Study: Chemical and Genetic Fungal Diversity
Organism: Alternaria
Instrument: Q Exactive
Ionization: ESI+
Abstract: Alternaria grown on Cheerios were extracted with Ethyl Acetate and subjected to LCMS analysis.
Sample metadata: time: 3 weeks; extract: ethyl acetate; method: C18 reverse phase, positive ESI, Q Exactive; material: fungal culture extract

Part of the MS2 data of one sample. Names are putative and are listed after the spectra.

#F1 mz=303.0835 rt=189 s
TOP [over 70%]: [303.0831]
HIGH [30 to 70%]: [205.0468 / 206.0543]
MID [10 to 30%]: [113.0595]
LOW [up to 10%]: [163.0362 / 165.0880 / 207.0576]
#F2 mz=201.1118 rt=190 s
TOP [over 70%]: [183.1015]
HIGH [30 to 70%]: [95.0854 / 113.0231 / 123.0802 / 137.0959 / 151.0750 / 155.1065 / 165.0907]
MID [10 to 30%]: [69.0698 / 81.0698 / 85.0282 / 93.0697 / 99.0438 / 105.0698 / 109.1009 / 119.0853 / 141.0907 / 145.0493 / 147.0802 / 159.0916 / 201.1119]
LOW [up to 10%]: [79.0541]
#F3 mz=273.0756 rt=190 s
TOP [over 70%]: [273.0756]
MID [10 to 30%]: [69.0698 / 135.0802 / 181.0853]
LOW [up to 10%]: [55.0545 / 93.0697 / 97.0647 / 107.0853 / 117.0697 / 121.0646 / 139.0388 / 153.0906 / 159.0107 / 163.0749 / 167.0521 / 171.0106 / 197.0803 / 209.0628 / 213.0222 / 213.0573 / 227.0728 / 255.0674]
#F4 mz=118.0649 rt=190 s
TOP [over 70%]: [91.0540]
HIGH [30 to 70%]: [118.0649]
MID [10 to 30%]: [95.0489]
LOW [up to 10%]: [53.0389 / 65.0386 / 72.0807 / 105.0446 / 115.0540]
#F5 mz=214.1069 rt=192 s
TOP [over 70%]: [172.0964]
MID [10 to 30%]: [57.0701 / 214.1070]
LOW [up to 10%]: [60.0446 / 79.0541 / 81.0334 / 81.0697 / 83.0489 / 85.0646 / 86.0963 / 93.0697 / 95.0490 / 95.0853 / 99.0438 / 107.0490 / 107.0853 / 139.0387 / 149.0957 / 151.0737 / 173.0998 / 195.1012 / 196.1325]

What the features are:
F1 (303.0835): Likely formula C14H16O6 ([M+Na]+, ion C14H16NaO6+).
Structure candidates for C14H16O6 [M+Na]+, most likely first: 14% COc1cc(C(C)(O)C2OC(=O)C=C2C)oc(=O)c1C (in silico); 4% COC1=CC(=O)OC2(C)C1C1C(OC)=CC(=O)OC12C; 82% none of these
Peak assignments: m/z 303.0831 C14H16NaO6+ (precursor); m/z 206.0543 C9H11NaO4+•; m/z 205.0468 C9H10NaO4+ (loss of C5H6O2); m/z 163.0362 C7H8NaO3+; m/z 113.0595 C6H9O2+
F2 (201.1118): The ion is C10H17O4+.
Peak assignments: m/z 201.1119 C10H17O4+ (precursor); m/z 183.1015 C10H15O3+ (loss of H2O); m/z 165.0907 C10H13O2+ (loss of 2 H2O); m/z 155.1065 C9H15O2+ (loss of CH2O2); m/z 151.0750 C9H11O2+ (loss of CH6O2); m/z 147.0802 C10H11O+ (loss of 3 H2O); m/z 145.0493 C6H9O4+ (loss of C4H8); m/z 141.0907 C8H13O2+ (loss of C2H4O2); m/z 137.0959 C9H13O+ (loss of CH2O2 + H2O); m/z 123.0802 C8H11O+ (loss of C2H6O3); m/z 119.0853 C9H11+ (loss of CH6O4); m/z 113.0231 C5H5O3+ (loss of C5H12O); m/z 109.1009 C8H13+ (loss of C2H4O4); m/z 105.0698 C8H9+ (loss of C2H8O4); m/z 99.0438 C5H7O2+; m/z 95.0854 C7H11+; m/z 93.0697 C7H9+; m/z 85.0282 C4H5O2+; m/z 81.0698 C6H9+; m/z 79.0541 C6H7+; m/z 69.0698 C5H9+
F3 (273.0756): Formula only (level 4): ion C15H13O5+; adduct uncertain.
Peak assignments: m/z 273.0756 C15H13O5+ (precursor); m/z 139.0388 C7H7O3+; m/z 121.0646 C8H9O+; m/z 117.0697 C9H9+; m/z 93.0697 C7H9+; m/z 55.0545 C4H7+
F4 (118.0649): The ion is C8H8N+.
Peak assignments: m/z 118.0649 C8H8N+ (precursor); m/z 91.0540 C7H7+ (loss of HCN); m/z 53.0389 C4H5+ (loss of C4H3N)
F5 (214.1069): The ion is C10H16NO4+.
Peak assignments: m/z 214.1070 C10H16NO4+ (precursor); m/z 172.0964 C8H14NO3+ (loss of C2H2O); m/z 139.0387 C7H7O3+ (loss of C3H9NO); m/z 99.0438 C5H7O2+; m/z 95.0853 C7H11+; m/z 95.0490 C6H7O+; m/z 93.0697 C7H9+; m/z 85.0646 C5H9O+; m/z 81.0334 C5H5O+; m/z 57.0701 C4H9+
